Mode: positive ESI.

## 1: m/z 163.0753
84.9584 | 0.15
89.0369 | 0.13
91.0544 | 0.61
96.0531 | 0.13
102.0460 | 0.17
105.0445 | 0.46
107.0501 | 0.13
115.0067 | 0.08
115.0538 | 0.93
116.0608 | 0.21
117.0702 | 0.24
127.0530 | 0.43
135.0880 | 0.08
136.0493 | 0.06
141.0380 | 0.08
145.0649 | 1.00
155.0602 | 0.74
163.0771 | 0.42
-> Likely formula C10H10O2 ([M+H]+, ion C10H11O2+). (p = 0.95). RT 141 s.
Structure candidates for C10H10O2 [M+H]+, most likely first: p-hydroxyphenylbut-3-ene-2-one, CC(=O)C=Cc1ccc(O)cc1: 0.15 | something else: 0.85

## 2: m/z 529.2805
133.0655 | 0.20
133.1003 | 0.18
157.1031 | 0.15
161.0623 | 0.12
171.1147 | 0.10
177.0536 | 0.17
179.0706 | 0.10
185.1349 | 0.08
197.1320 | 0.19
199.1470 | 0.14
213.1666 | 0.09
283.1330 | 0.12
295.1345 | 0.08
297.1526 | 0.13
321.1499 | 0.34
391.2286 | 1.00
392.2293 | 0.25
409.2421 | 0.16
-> Composition C30H41O8+; not identified further. Likely class: Prenol lipids. (p = 0.98). RT 221 s.
Structure candidates for C30H40O8 [M+H]+, most likely first: CC(=O)OC1CC(O)C2(C)C(CC(OC(C)=O)C3(C)C2CCC2(C)C(c4ccoc4)C(=O)C4OC423)C1(C)C: 0.18 | CC(=O)OC1CC(OC(C)=O)C2(C)C(CC(O)C3(C)C2CCC2(C)C(c4ccoc4)C(=O)C4OC423)C1(C)C: 0.11 | CC(=O)OC1CC(O)C(C)(C)C2CC(OC(C)=O)C3(C)C(CCC4(C)C(c5ccoc5)C(=O)C5OC543)C12C: 0.05 | something else: 0.66

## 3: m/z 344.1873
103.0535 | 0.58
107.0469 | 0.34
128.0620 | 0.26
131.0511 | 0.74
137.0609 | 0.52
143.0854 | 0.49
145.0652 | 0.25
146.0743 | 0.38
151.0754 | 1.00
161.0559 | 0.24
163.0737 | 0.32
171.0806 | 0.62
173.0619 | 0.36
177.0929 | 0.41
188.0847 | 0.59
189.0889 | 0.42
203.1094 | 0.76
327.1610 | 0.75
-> [M+NH4]+ of C20H22O4: CC=Cc1cc(OC)c2c(c1)C(C)C(c1ccc(O)c(OC)c1)O2. (p = 1.00). RT 231 s.
Structure candidates for C20H22O4 [M+NH4]+, most likely first: CC=Cc1cc(OC)c2c(c1)C(C)C(c1ccc(O)c(OC)c1)O2: 1.00 | something else: 0.00

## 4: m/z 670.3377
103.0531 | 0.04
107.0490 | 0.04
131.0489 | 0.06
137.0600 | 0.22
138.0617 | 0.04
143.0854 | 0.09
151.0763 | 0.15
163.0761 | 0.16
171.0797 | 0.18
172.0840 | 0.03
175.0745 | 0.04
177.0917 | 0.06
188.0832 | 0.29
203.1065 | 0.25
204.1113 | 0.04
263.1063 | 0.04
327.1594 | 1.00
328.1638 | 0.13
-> [2M+NH4]+ of C20H22O4: CC=Cc1cc(OC)c2c(c1)C(C)C(c1ccc(O)c(OC)c1)O2. This ion alone may not settle the call. (p = 0.92). RT 232 s.

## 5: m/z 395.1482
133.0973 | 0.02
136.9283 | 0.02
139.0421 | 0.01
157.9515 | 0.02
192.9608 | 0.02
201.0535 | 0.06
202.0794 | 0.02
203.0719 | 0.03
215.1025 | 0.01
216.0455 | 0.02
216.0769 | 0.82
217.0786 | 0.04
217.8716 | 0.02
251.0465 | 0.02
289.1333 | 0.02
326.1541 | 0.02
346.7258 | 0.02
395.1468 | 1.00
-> Likely formula C21H24O6 ([M+Na]+, ion C21H24NaO6+). (p = 0.92). RT 233 s.
Structure candidates for C21H24O6 [M+Na]+, most likely first: C=CCc1cc(OC)c(OC(C)C(O)c2ccc3c(c2)OCO3)c(OC)c1: 0.44 | something else: 0.56

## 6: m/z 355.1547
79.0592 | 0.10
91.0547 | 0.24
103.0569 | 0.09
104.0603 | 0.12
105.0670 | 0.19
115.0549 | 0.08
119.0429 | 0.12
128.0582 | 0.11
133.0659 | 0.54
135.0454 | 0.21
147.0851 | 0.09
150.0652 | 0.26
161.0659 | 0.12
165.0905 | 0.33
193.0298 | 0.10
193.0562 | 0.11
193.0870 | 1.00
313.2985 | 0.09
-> Composition C21H23O5+; not identified further. (p = 0.95). RT 235 s.
Structure candidates for C21H24O6 [M+H-H2O]+, most likely first: C=CCc1cc(OC)c(OC(C)C(O)c2ccc3c(c2)OCO3)c(OC)c1: 0.21 | something else: 0.79

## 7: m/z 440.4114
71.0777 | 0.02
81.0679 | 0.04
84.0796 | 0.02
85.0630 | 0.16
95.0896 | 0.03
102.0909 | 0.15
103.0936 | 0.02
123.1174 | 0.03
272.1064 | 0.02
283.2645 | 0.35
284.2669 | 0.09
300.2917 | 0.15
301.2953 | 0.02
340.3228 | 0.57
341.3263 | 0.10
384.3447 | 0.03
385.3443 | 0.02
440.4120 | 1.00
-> Likely formula C27H53NO3 ([M+H]+, ion C27H54NO3+). (p = 0.93). RT 244 s.
Structure candidates for C27H53NO3 [M+H]+, most likely first: CCCCCCCCCCCCCCCC(=O)OCCN1C(C)(C)CC(O)CC1(C)C (in silico): 0.20 | something else: 0.80

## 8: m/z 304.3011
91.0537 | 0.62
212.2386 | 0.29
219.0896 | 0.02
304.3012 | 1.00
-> Composition C21H38N+; not identified further. Likely class: Benzene and substituted derivatives. (p = 0.92). RT 463 s.

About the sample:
Mass spectrometer: Maxis II HD Bruker q-TOF
This injection: run type: standard
Title: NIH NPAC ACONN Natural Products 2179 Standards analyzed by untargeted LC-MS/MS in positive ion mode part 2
